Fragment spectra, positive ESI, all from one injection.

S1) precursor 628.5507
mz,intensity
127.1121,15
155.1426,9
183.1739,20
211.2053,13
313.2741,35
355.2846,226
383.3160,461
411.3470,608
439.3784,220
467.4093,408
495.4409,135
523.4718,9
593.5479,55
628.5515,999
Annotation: [M+NH4]+ of TG 34:0, C37H70O6 (rule-based lipid annotation). Observed at 8.2 min.
Peaks: m/z 628.5515 C37H74NO6+ (precursor) | m/z 495.4409 C31H59O4+ | m/z 467.4093 C29H55O4+ | m/z 439.3784 C27H51O4+ | m/z 411.3470 C25H47O4+ | m/z 383.3160 C23H43O4+ | m/z 355.2846 C21H39O4+ | m/z 313.2741 C19H37O3+

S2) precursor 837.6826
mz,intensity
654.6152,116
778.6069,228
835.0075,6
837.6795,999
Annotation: [M+Na]+ of SM 42:1;O2, C47H95N2O6P. Observed at 8.1 min.
Peaks: m/z 837.6795 C47H95N2NaO6P+ (precursor) | m/z 778.6069 C44H86NNaO6P+ loss of C3H9N

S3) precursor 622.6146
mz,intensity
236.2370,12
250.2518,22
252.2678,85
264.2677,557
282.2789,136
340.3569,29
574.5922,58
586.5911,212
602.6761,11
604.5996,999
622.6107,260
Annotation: Lipid: Cer 18:1;O2/22:0 (C40H79NO3, [M+H]+). Observed at 8.4 min.
Peaks: m/z 622.6107 C40H80NO3+ (precursor) | m/z 586.5911 C40H76NO+ loss of 2 H2O | m/z 574.5922 C39H76NO+ loss of CH4O2 | m/z 282.2789 C18H36NO+ | m/z 264.2677 C18H34N+ | m/z 252.2678 C17H34N+

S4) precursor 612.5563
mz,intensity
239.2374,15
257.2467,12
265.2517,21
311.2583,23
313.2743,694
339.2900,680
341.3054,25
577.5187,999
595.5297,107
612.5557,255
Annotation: Head-group and chain ions give diacylglycerol: DG 16:0_18:1, C37H70O5, [M+NH4]+. Observed at 7.9 min.
Peaks: m/z 612.5557 C37H74NO5+ (precursor) | m/z 595.5297 C37H71O5+ loss of NH3 | m/z 577.5187 C37H69O4+ loss of H2O + NH3 | m/z 339.2900 C21H39O3+ | m/z 313.2743 C19H37O3+

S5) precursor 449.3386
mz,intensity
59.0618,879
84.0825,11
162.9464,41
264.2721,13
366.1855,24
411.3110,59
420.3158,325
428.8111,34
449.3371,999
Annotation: Not annotated. Observed at 7.9 min.

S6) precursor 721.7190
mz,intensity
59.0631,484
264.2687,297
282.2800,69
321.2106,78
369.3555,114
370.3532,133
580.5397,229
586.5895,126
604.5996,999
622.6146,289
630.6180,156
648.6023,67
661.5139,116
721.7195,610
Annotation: Not annotated. Observed at 8.4 min.

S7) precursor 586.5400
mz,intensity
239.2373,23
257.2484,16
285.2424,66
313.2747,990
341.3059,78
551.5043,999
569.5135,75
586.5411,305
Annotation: DG 16:0_16:0, C35H68O5, [M+NH4]+; diacylglycerol by its class-specific fragments. Observed at 7.9 min.
Peaks: m/z 586.5411 C35H72NO5+ (precursor) | m/z 569.5135 C35H69O5+ loss of NH3 | m/z 551.5043 C35H67O4+ loss of H2O + NH3 | m/z 341.3059 C21H41O3+ | m/z 313.2747 C19H37O3+ | m/z 285.2424 C17H33O3+

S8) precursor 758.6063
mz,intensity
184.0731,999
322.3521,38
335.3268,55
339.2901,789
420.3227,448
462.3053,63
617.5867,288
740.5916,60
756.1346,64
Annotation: Composition C43H85NO7P+; not identified further. Likely class: Glycerophospholipids. Observed at 8.1 min.
Peaks: m/z 740.5916 C43H83NO6P+ loss of H2O | m/z 617.5867 C41H77O3+ | m/z 420.3227 C22H47NO4P+ | m/z 339.2901 C21H39O3+ | m/z 184.0731 C5H15NO4P+

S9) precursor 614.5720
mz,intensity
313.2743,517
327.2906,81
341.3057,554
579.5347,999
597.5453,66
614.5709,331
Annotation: Lipid: DG 16:0_18:0 (C37H72O5, [M+NH4]+). The spectrum gives chain length, not branching or attachment site. Observed at 8.3 min.
Peaks: m/z 614.5709 C37H76NO5+ (precursor) | m/z 597.5453 C37H73O5+ loss of NH3 | m/z 579.5347 C37H71O4+ loss of H2O + NH3 | m/z 341.3057 C21H41O3+ | m/z 327.2906 C20H39O3+ | m/z 313.2743 C19H37O3+

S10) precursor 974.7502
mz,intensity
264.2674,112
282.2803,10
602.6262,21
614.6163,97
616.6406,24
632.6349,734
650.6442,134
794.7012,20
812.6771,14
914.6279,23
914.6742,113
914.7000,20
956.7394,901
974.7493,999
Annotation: Likely formula C54H103NO13 ([M+H]+, ion C54H104NO13+). Likely class: Sphingolipids. Observed at 8.1 min.
Peaks: m/z 974.7493 C54H104NO13+ (precursor) | m/z 956.7394 C54H102NO12+ loss of H2O | m/z 914.6742 C51H94O13+• | m/z 650.6442 C42H84NO3+ | m/z 632.6349 C42H82NO2+ | m/z 264.2674 C18H34N+

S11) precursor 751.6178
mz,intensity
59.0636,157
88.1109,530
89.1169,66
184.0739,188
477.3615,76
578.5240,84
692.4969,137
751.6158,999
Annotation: Unknown. Observed at 8.1 min.

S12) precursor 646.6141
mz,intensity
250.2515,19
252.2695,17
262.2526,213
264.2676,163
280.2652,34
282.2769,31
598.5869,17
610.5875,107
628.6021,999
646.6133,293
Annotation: Composition C42H80NO3+; not identified further. Likely class: Sphingolipids. Observed at 8.1 min.
Peaks: m/z 646.6133 C42H80NO3+ (precursor) | m/z 628.6021 C42H78NO2+ loss of H2O | m/z 264.2676 C18H34N+ | m/z 262.2526 C18H32N+

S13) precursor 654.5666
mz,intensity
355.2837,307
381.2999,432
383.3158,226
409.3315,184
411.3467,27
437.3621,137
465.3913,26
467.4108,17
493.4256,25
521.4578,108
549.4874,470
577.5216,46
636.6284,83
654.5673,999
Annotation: Lipid: TG 36:1 (C39H72O6, [M+NH4]+). Only the total of carbons and double bonds is known. Observed at 8.4 min.
Peaks: m/z 654.5673 C39H76NO6+ (precursor) | m/z 577.5216 C37H69O4+ loss of C2H7NO2 | m/z 549.4874 C35H65O4+ | m/z 521.4578 C33H61O4+ | m/z 493.4256 C31H57O4+ | m/z 437.3621 C27H49O4+ | m/z 411.3467 C25H47O4+ | m/z 409.3315 C25H45O4+ | m/z 383.3158 C23H43O4+ | m/z 381.2999 C23H41O4+ | m/z 355.2837 C21H39O4+

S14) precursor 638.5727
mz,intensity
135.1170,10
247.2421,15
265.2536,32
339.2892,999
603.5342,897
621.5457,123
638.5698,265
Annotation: Lipid: DG 18:1_18:1 (C39H72O5, [M+NH4]+). Observed at 8.0 min.
Peaks: m/z 638.5698 C39H76NO5+ (precursor) | m/z 621.5457 C39H73O5+ loss of NH3 | m/z 603.5342 C39H71O4+ loss of H2O + NH3 | m/z 339.2892 C21H39O3+

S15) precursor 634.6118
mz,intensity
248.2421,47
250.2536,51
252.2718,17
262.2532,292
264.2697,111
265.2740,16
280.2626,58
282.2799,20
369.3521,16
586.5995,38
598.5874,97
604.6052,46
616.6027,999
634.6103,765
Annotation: Likely formula C41H79NO3 ([M+H]+, ion C41H80NO3+). Observed at 8.4 min.
Peaks: m/z 634.6103 C41H80NO3+ (precursor) | m/z 616.6027 C41H78NO2+ loss of H2O | m/z 604.6052 C40H78NO2+ loss of CH2O | m/z 280.2626 C18H34NO+ | m/z 264.2697 C18H34N+ | m/z 262.2532 C18H32N+ | m/z 250.2536 C17H32N+

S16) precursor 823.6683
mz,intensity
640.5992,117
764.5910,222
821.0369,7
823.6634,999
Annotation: Likely formula C46H93N2O6P ([M+Na]+, ion C46H93N2NaO6P+). Observed at 7.9 min.
Peaks: m/z 823.6634 C46H93N2NaO6P+ (precursor) | m/z 764.5910 C43H84NNaO6P+ loss of C3H9N | m/z 640.5992 C41H79NNaO2+

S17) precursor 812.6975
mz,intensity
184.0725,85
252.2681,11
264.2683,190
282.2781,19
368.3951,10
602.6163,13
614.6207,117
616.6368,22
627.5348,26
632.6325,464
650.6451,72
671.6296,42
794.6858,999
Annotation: Likely formula C48H93NO8 ([M+H]+, ion C48H94NO8+). Likely class: Sphingolipids. Observed at 8.4 min.
Peaks: m/z 794.6858 C48H92NO7+ loss of H2O | m/z 650.6451 C42H84NO3+ | m/z 632.6325 C42H82NO2+ | m/z 614.6207 C42H80NO+ | m/z 264.2683 C18H34N+

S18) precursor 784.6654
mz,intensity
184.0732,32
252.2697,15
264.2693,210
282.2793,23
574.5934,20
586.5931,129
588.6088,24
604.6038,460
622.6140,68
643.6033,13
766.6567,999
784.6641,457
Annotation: Likely formula C46H89NO8 ([M+H]+, ion C46H90NO8+). Observed at 7.9 min.
Peaks: m/z 784.6641 C46H90NO8+ (precursor) | m/z 766.6567 C46H88NO7+ loss of H2O | m/z 622.6140 C40H80NO3+ | m/z 604.6038 C40H78NO2+ | m/z 586.5931 C40H76NO+ | m/z 264.2693 C18H34N+

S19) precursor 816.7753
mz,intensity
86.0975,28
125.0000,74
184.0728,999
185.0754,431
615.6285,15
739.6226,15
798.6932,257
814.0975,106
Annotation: No annotation. Observed at 8.1 min.

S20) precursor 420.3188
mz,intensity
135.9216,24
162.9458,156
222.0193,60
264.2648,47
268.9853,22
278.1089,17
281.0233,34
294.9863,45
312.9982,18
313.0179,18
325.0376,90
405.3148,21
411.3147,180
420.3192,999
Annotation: No confident match or formula. Observed at 7.9 min.

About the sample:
Sample origin: Homo sapiens
Material: plasma
Clinical group: scleroderma, low risk of PAH
Method: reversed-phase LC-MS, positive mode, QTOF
Treatment: rest
Data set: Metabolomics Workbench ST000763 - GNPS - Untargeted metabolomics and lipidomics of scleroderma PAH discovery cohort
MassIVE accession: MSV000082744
